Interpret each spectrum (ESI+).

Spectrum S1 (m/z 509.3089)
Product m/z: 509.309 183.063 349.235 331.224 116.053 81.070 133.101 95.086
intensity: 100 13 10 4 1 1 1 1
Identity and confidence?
C26H46NaO8+; most likely C26H46O8 as [M+Na]+. No structure assigned. Elutes at 624 s.
Fragment ions: 509.309 precursor; 349.235 C19H34NaO4+; 331.224 C19H32NaO3+; 183.063 C7H12NaO4+; 133.101 C10H13+; 95.086 C7H11+; 81.070 C6H9+

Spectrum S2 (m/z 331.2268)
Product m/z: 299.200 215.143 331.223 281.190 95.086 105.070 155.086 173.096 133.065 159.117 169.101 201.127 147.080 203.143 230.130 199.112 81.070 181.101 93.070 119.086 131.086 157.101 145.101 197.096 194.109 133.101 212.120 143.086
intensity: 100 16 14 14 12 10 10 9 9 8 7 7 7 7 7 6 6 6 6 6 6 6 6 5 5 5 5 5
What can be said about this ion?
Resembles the [M+H-H2O]+ spectrum of prostaglandin J2 (CCCCCC(O)C=CC1=C(C=CCCCCC(=O)O)CCC1=O, m/z 317.2111); the precursor differs by +CH2. That gives C21H31O3+. The link is tentative. Elutes at 641 s.
Fragment ions: 299.200 C20H27O2+ (loss of CH4O); 281.190 C20H25O+ (loss of CH6O2); 215.143 C15H19O+; 203.143 C14H19O+; 201.127 C14H17O+; 199.112 C14H15O+; 173.096 C12H13O+; 169.101 C13H13+; 159.117 C12H15+; 157.101 C12H13+; 155.086 C12H11+; 147.080 C10H11O+; 145.101 C11H13+; 143.086 C11H11+; 133.101 C10H13+; 133.065 C9H9O+; 131.086 C10H11+; 119.086 C9H11+; 105.070 C8H9+; 95.086 C7H11+; 93.070 C7H9+; 81.070 C6H9+

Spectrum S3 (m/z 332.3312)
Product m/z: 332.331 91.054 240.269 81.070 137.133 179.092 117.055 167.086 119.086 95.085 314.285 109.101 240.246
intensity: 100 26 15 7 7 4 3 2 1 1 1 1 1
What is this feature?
The ion is C23H42N+. Class: Benzene and substituted derivatives. Elutes at 631 s.
Fragment ions: 332.331 precursor; 240.269 C16H34N+ (loss of C7H8); 137.133 C10H17+; 119.086 C9H11+; 95.085 C7H11+; 91.054 C7H7+; 81.070 C6H9+

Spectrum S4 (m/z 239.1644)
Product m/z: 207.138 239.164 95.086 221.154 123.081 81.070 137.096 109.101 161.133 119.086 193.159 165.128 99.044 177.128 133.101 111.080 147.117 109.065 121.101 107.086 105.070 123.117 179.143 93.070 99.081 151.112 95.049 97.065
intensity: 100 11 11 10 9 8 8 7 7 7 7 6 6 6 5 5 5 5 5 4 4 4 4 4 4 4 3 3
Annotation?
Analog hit: Methyl jasmonate | CCC=CCC1C(=O)CCC1CC(=O)OC | [M+H]+ | delta +14.0157 | +CH2. Formula C14H22O3, [M+H]+. The scaffold is a hypothesis. Elutes at 595 s.
Fragment ions: 239.164 precursor; 221.154 C14H21O2+ (loss of H2O); 207.138 C13H19O2+ (loss of CH4O); 179.143 C12H19O+ (loss of C2H4O2); 165.128 C11H17O+ (loss of C3H6O2); 161.133 C12H17+ (loss of C2H6O3); 151.112 C10H15O+ (loss of C4H8O2); 147.117 C11H15+ (loss of C3H8O3); 137.096 C9H13O+; 133.101 C10H13+; 123.117 C9H15+; 123.081 C8H11O+; 121.101 C9H13+; 119.086 C9H11+; 111.080 C7H11O+; 109.101 C8H13+; 109.065 C7H9O+; 107.086 C8H11+; 105.070 C8H9+; 99.081 C6H11O+; 97.065 C6H9O+; 95.086 C7H11+; 95.049 C6H7O+; 93.070 C7H9+; 81.070 C6H9+

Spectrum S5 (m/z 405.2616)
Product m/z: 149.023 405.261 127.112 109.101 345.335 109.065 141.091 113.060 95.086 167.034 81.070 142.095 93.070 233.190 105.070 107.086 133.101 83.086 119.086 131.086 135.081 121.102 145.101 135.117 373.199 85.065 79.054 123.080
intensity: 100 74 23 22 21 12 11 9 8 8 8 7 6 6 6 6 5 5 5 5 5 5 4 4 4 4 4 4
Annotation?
C24H37O5+; most likely C24H36O5 as [M+H]+. No structure assigned. Class: Benzene and substituted derivatives. Elutes at 626 s.
Fragment ions: 405.261 precursor; 233.190 C16H25O+; 167.034 C8H7O4+; 149.023 C8H5O3+; 145.101 C11H13+; 141.091 C8H13O2+; 135.117 C10H15+; 135.081 C9H11O+; 133.101 C10H13+; 131.086 C10H11+; 127.112 C8H15O+; 121.102 C9H13+; 119.086 C9H11+; 113.060 C6H9O2+; 109.101 C8H13+; 109.065 C7H9O+; 107.086 C8H11+; 105.070 C8H9+; 95.086 C7H11+; 93.070 C7H9+; 83.086 C6H11+; 81.070 C6H9+
Chance of each structure for C24H36O5 [M+H]+: 2-O-octanoyl 1-O-octyl benzene-1,2-dicarboxylate, CCCCCCCCOC(=O)c1ccccc1C(=O)OC(=O)CCCCCCC, p=7%; CCCCC(CC)COC(=O)c1ccccc1C(=O)OCC(CC)CCC(C)=O (in silico), p=5%; CCCCCCCCOC(=O)c1ccccc1C(=O)OCCCCCCCC=O (in silico), p=3%; none of these, p=85%

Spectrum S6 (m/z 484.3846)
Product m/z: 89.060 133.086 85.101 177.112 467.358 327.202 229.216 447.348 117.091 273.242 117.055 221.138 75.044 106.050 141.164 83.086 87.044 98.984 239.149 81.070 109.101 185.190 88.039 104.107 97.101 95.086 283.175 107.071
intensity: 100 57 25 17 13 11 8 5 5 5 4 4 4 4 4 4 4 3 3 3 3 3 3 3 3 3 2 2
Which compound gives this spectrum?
C24H54NO8+; most likely C24H50O8 as [M+NH4]+. No structure assigned. Class: Organooxygen compounds. Elutes at 620 s.
Fragment ions: 467.358 C24H51O8+ (loss of NH3); 327.202 C14H31O8+; 229.216 C14H29O2+; 221.138 C10H21O5+; 177.112 C8H17O4+; 133.086 C6H13O3+; 117.091 C6H13O2+; 117.055 C5H9O3+; 89.060 C4H9O2+; 85.101 C6H13+
Chance of each structure for C24H50O8 [M+NH4]+: CCCCCCCCCCOCCOCCOCCOCCOCCOCCOCCO, p=50%; none of these, p=50%

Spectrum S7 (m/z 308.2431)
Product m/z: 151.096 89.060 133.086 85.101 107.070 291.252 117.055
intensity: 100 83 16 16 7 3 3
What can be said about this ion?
The ion is C15H34NO5+. Elutes at 619 s.
Fragment ions: 151.096 C6H15O4+; 133.086 C6H13O3+; 107.070 C4H11O3+; 89.060 C4H9O2+; 85.101 C6H13+

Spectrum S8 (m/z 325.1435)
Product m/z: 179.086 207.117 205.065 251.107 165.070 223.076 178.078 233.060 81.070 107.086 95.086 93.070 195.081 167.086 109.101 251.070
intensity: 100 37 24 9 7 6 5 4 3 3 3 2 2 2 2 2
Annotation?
C20H21O4+; most likely C20H20O4 as [M+H]+. No structure assigned. Elutes at 618 s.
Fragment ions: 251.107 C17H15O2+ (loss of C3H6O2); 223.076 C15H11O2+; 207.117 C16H15+; 205.065 C15H9O+; 179.086 C14H11+; 165.070 C13H9+
Chance of each structure for C20H20O4 [M+H]+: ethyl 9-(2-ethoxy-2-oxoethyl)fluorene-9-carboxylate, CCOC(=O)CC1(C(=O)OCC)c2ccccc2-c2ccccc21, p=30%; CCOC(=O)C1(C(=O)OCC)Cc2ccccc2-c2ccccc21 (in silico), p=8%; diethyl 2-(9H-fluoren-9-yl)propanedioate, CCOC(=O)C(C(=O)OCC)C1c2ccccc2-c2ccccc21, p=7%; none of these, p=55%

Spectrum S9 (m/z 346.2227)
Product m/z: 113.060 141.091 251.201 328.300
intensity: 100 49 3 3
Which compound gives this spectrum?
Ion formula probably C17H32NO6+. Elutes at 615 s.
Fragment ions: 141.091 C8H13O2+; 113.060 C6H9O2+

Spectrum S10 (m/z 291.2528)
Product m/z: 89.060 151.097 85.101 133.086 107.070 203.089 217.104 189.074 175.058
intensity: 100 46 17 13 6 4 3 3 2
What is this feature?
C16H35O4+; most likely C16H34O4 as [M+H]+. No structure assigned. Class: Organooxygen compounds. Elutes at 620 s.
Fragment ions: 151.097 C6H15O4+; 107.070 C4H11O3+; 85.101 C6H13+
Chance of each structure for C16H34O4 [M+H]+: 2-[2-(2-decoxyethoxy)ethoxy]ethanol, CCCCCCCCCCOCCOCCOCCO, p=30%; 2-[2-[2-(8-methylnonoxy)ethoxy]ethoxy]ethanol, CC(C)CCCCCCCOCCOCCOCCO, p=16%; 2-[2-[2-(7-methylnonoxy)ethoxy]ethoxy]ethanol, CCC(C)CCCCCCOCCOCCOCCO, p=6%; 2-[2-[2-(3-methylnonoxy)ethoxy]ethoxy]ethanol, CCCCCCC(C)CCOCCOCCOCCO, p=6%; none of these, p=42%

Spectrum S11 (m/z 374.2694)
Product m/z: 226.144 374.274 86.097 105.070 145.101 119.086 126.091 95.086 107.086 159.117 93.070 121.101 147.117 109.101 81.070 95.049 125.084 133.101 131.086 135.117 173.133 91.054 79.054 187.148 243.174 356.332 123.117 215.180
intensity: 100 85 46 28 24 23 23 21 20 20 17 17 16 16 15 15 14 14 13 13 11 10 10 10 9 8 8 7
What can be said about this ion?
No confident match or formula. Elutes at 631 s.

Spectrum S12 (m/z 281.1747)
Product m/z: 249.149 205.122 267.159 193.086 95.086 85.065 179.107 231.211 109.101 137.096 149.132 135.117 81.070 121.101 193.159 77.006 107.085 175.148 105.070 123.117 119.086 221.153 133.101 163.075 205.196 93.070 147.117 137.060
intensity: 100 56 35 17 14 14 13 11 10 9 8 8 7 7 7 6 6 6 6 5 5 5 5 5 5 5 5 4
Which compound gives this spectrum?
C16H25O4+; most likely C16H24O4 as [M+H]+. No structure assigned. Elutes at 606 s.
Fragment ions: 267.159 C15H23O4+ (loss of CH2); 249.149 C15H21O3+ (loss of CH4O); 221.153 C14H21O2+ (loss of C2H4O2); 205.122 C13H17O2+ (loss of C3H8O2); 193.159 C13H21O+ (loss of C3H4O3); 193.086 C11H13O3+ (loss of C5H12O); 179.107 C11H15O2+; 175.148 C13H19+; 163.075 C10H11O2+; 149.132 C11H17+; 147.117 C11H15+; 137.096 C9H13O+; 137.060 C8H9O2+; 135.117 C10H15+; 133.101 C10H13+; 123.117 C9H15+; 121.101 C9H13+; 119.086 C9H11+; 109.101 C8H13+; 107.085 C8H11+; 105.070 C8H9+; 95.086 C7H11+; 93.070 C7H9+; 85.065 C5H9O+; 81.070 C6H9+

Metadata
Source given for the study: environmental samples
Instrument: Q Exactive
Preparation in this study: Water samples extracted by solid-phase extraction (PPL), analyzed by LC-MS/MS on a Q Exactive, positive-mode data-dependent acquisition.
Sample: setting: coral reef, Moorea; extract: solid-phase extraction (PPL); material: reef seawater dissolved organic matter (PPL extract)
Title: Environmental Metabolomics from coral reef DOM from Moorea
